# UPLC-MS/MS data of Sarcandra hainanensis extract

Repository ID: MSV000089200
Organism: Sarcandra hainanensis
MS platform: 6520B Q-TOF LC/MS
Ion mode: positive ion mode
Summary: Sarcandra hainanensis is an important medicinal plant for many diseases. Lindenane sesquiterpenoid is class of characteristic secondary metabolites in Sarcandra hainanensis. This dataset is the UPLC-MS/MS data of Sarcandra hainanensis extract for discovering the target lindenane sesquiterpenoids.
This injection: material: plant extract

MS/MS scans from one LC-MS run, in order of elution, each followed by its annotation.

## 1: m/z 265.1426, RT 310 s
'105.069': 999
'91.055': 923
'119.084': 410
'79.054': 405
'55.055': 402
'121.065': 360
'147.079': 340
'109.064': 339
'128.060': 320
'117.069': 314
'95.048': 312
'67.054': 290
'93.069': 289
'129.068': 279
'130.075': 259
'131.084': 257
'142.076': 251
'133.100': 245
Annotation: Assigned ions: 121.065 C8H9O+, 119.084 C9H11+, 105.069 C8H9+, 91.055 C7H7+, 79.054 C6H7+, 55.055 C4H7+. C15H21O4+; most likely C15H20O4 as [M+H]+. No structure assigned. Class: Prenol lipids. (p = 0.96).
Structure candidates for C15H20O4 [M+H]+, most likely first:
  0.28 C=C1C(=O)OCC1CC=C(C)CC1CC(C)C(=O)O1
  0.72 something else

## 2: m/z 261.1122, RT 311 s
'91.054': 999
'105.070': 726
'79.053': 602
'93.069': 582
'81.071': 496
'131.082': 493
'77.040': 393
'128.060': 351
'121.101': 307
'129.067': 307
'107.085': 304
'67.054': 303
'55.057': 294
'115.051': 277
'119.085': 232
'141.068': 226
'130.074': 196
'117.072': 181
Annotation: C15H17O4+; most likely C15H16O4 as [M+H]+. No structure assigned. (p = 0.75)

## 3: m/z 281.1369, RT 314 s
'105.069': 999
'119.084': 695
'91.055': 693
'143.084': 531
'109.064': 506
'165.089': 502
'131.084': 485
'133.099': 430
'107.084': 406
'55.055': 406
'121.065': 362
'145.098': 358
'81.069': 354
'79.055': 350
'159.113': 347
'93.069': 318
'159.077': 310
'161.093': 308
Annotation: C15H21O5+; most likely C15H20O5 as [M+H]+. No structure assigned. (p = 0.93).
Structure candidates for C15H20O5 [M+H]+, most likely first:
  0.14 CC1=C2CCC(C)C3CCC4(C)OOC23C(OC1=O)O4
  0.86 something else

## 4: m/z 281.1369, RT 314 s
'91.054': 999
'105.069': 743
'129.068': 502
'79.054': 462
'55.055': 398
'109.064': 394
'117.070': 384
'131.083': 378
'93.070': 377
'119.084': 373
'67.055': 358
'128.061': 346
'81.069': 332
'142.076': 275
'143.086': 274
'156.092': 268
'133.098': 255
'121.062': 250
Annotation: Fragment formulas: 105.069 C8H9+, 91.054 C7H7+, 79.054 C6H7+, 55.055 C4H7+. C15H21O5+; most likely C15H20O5 as [M+H]+. No structure assigned. Class: Prenol lipids. (p = 0.97).
Structure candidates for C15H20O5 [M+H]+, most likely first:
  0.25 Artemisitene, C=C1C(=O)OC2OC3(C)CCC4C(C)CCC1C24OO3
  0.75 something else

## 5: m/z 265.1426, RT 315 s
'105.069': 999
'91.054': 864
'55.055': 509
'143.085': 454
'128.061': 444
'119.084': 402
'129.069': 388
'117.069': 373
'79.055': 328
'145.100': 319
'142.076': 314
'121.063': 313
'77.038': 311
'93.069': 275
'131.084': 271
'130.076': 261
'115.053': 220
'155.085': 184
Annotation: C15H21O4+; most likely C15H20O4 as [M+H]+. No structure assigned. Class: Prenol lipids. (p = 0.97).
Structure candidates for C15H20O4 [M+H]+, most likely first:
  0.28 C=C1C(=O)OCC1CC=C(C)CC1CC(C)C(=O)O1
  0.72 something else

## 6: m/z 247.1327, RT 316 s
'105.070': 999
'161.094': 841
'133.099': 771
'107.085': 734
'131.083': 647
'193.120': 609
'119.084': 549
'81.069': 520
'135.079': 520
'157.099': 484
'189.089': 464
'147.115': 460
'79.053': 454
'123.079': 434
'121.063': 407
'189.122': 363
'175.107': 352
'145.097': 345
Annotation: Ion formula C15H19O3+; adduct and structure open. (p = 1.00).
Structure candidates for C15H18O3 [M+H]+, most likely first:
  0.12 Leucodin, CC1=CC(=O)C2=C(C)CCC3C(C)C(=O)OC3C12
  0.88 something else

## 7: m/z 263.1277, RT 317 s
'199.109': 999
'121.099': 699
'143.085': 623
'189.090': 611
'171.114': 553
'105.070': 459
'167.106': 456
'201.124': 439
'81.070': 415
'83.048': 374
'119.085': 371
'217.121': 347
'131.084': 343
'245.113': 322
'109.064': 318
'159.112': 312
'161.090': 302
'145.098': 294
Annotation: Ion formula C15H19O4+; adduct and structure open. (p = 1.00)

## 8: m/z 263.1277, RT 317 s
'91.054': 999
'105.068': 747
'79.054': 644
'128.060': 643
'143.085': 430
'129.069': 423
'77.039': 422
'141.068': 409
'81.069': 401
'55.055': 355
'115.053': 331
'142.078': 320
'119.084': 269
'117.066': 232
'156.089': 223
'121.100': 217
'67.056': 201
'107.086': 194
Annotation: Ion formula C15H19O4+; adduct and structure open. Class: Prenol lipids. (p = 1.00)

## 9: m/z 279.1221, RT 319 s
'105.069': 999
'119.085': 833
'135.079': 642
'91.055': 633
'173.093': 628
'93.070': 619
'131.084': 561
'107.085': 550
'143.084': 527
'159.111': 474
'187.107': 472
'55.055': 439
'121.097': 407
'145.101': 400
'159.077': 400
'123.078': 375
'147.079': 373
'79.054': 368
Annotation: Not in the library, but it fragments like 3-methylidene-4-[(E)-3-methyl-4-(4-methyl-5-oxooxolan-2-yl)but-2-enyl]oxolan-2-one (C=C1C(=O)OCC1CC=C(C)CC1CC(C)C(=O)O1) offset by +13.9793 = +O -H2. 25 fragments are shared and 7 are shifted. So [M+H]+ of C15H18O5. The scaffold is a hypothesis.

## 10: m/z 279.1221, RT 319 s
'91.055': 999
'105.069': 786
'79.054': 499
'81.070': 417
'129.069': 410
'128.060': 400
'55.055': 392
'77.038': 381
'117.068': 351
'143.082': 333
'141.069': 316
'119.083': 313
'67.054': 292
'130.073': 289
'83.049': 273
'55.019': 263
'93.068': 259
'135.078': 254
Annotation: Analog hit: 3-methylidene-4-[(E)-3-methyl-4-(4-methyl-5-oxooxolan-2-yl)but-2-enyl]oxolan-2-one | C=C1C(=O)OCC1CC=C(C)CC1CC(C)C(=O)O1 | [M+H]+ | delta +13.9793 | +O -H2. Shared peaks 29, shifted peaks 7. Ion C15H19O5+, neutral C15H18O5. Probably CH2 oxidized to a carbonyl; the site is not known. The link is tentative.

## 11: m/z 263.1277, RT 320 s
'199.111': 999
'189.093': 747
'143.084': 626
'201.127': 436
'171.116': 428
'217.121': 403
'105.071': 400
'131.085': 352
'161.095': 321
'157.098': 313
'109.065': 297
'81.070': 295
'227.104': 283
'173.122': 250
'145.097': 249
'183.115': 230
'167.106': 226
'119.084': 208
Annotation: Peaks explained: 217.121 C14H17O2+, 201.127 C14H17O+, 199.111 C14H15O+, 171.116 C13H15+, 161.095 C11H13O+, 143.084 C11H11+. Ion formula C15H19O4+; adduct and structure open. (p = 0.99)

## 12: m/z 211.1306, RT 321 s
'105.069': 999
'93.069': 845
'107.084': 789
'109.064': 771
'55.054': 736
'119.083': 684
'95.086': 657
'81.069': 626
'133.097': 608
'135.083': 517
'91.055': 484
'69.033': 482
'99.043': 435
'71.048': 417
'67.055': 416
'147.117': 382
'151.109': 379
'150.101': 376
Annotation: Assigned ions: 109.064 C7H9O+, 107.084 C8H11+, 105.069 C8H9+, 95.086 C7H11+, 93.069 C7H9+, 55.054 C4H7+. C12H19O3+; most likely C12H18O3 as [M+H]+. No structure assigned. (p = 0.95).
Structure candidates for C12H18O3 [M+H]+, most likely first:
  0.12 Jasmonic acid, CCC=CCC1C(=O)CCC1CC(=O)O
  0.88 something else

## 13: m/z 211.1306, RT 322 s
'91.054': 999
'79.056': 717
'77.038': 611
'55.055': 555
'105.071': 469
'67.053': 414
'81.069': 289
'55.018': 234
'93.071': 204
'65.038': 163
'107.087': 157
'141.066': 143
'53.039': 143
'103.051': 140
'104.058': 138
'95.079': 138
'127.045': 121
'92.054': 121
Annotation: Assigned ions: 91.054 C7H7+, 77.038 C6H5+, 67.053 C5H7+, 55.055 C4H7+. C12H19O3+; most likely C12H18O3 as [M+H]+. No structure assigned. (p = 0.94)

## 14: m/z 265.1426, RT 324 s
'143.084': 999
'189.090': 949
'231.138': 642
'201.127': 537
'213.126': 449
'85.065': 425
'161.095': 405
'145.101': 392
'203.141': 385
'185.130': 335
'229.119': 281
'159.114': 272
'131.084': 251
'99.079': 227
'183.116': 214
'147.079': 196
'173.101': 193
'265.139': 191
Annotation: Main product ions: 201.127 C14H17O+, 189.090 C12H13O2+, 143.084 C11H11+. Ion formula C15H21O4+; adduct and structure open. (p = 1.00)

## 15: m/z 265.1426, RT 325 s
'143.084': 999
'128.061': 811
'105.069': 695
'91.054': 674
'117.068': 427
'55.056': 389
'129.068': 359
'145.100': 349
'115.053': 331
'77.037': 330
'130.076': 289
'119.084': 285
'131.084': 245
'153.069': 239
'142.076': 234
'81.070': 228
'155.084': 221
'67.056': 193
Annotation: C15H21O4+; most likely C15H20O4 as [M+H]+. No structure assigned. Class: Prenol lipids. (p = 0.97).
Structure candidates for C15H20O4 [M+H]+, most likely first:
  0.28 C=C1C(=O)OCC1CC=C(C)CC1CC(C)C(=O)O1
  0.72 something else

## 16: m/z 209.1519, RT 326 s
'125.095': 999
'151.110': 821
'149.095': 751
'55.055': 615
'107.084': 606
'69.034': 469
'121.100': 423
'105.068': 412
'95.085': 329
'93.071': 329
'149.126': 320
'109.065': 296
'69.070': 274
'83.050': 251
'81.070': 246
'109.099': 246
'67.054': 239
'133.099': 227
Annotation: Main product ions: 151.110 C10H15O+, 149.095 C10H13O+, 125.095 C8H13O+, 55.055 C4H7+. Ion formula C13H21O2+; adduct and structure open. (p = 1.00)

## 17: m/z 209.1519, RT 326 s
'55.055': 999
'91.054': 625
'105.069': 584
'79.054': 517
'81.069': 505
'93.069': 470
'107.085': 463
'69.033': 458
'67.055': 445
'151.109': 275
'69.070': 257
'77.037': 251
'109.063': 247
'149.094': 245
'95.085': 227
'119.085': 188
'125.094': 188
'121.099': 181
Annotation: Ion formula C13H21O2+; adduct and structure open. (p = 1.00)

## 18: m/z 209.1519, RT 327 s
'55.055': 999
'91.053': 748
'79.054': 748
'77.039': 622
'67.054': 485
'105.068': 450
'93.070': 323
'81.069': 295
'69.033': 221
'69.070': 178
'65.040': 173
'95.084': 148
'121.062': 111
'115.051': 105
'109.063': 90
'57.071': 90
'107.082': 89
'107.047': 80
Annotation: Ion formula C13H21O2+; adduct and structure open. (p = 1.00)

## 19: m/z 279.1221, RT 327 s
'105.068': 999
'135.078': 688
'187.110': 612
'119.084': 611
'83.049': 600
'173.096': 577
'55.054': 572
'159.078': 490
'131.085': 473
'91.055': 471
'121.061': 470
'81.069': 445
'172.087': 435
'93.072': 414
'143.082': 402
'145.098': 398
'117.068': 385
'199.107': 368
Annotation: C15H19O5+; most likely C15H18O5 as [M+H]+. No structure assigned. (p = 0.91)

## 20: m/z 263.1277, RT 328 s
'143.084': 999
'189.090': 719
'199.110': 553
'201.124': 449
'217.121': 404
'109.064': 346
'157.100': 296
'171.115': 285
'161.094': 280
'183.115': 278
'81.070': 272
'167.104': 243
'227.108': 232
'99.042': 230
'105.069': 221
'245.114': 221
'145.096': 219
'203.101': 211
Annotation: Ion formula C15H19O4+; adduct and structure open. (p = 0.99)

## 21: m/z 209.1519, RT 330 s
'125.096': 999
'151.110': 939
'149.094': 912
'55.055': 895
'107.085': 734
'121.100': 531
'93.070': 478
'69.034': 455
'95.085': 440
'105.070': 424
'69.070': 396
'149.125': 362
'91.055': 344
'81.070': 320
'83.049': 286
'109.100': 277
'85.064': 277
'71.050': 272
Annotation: Ion formula C13H21O2+; adduct and structure open. (p = 1.00)

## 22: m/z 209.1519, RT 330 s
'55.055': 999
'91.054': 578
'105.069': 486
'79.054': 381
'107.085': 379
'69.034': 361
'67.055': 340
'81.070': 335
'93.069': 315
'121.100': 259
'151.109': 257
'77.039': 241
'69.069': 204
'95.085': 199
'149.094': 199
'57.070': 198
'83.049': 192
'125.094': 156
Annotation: Ion formula C13H21O2+; adduct and structure open. (p = 1.00)

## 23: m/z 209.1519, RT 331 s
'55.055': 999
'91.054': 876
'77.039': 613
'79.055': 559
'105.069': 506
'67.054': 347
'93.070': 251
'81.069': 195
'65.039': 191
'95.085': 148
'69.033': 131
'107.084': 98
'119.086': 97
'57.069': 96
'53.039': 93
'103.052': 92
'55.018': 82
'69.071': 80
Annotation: Ion formula C13H21O2+; adduct and structure open. (p = 1.00)

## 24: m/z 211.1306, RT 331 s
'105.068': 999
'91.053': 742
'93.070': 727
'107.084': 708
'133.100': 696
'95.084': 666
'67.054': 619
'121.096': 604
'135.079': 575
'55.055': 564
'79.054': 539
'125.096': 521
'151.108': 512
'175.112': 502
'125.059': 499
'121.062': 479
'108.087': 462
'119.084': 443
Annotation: C12H19O3+; most likely C12H18O3 as [M+H]+. No structure assigned. (p = 0.91)

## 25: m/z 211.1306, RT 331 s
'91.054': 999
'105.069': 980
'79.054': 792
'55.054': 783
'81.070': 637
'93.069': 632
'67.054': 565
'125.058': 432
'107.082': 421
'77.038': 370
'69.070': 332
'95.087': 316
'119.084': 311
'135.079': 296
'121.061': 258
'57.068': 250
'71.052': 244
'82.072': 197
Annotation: C12H19O3+; most likely C12H18O3 as [M+H]+. No structure assigned. (p = 0.92)

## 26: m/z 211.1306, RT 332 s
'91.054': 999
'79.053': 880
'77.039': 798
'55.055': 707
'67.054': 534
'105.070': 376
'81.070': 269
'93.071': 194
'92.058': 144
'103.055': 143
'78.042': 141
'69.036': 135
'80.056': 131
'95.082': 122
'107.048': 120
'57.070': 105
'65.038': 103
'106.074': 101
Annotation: Assigned ions: 91.054 C7H7+, 79.053 C6H7+, 77.039 C6H5+, 55.055 C4H7+. C12H19O3+; most likely C12H18O3 as [M+H]+. No structure assigned. (p = 0.94)

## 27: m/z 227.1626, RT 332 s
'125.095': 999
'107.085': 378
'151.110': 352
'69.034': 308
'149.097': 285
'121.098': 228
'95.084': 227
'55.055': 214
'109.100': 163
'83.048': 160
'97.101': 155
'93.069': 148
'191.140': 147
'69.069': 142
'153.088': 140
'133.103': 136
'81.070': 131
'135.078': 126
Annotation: C13H23O3+; most likely C13H22O3 as [M+H]+. No structure assigned. (p = 0.74)

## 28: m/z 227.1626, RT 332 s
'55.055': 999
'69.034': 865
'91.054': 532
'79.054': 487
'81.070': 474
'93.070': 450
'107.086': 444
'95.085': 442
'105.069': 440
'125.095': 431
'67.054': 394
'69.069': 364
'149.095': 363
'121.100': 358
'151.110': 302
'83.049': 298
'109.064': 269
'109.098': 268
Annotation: Main product ions: 91.054 C7H7+, 69.034 C4H5O+, 55.055 C4H7+. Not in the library, but it fragments like Jasmonic acid (CCC=CCC1C(=O)CCC1CC(=O)O) offset by +16.0313 = +CH4. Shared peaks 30, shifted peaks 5. Likely C13H22O3, observed as [M+H]+. The link is tentative.

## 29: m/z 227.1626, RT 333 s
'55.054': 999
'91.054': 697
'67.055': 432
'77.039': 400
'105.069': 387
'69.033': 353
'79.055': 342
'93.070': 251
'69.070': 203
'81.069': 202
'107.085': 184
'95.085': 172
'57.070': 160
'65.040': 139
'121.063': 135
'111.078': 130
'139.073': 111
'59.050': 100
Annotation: Assigned ions: 91.054 C7H7+, 77.039 C6H5+, 67.055 C5H7+, 55.054 C4H7+. C13H23O3+; most likely C13H22O3 as [M+H]+. No structure assigned. (p = 0.92)
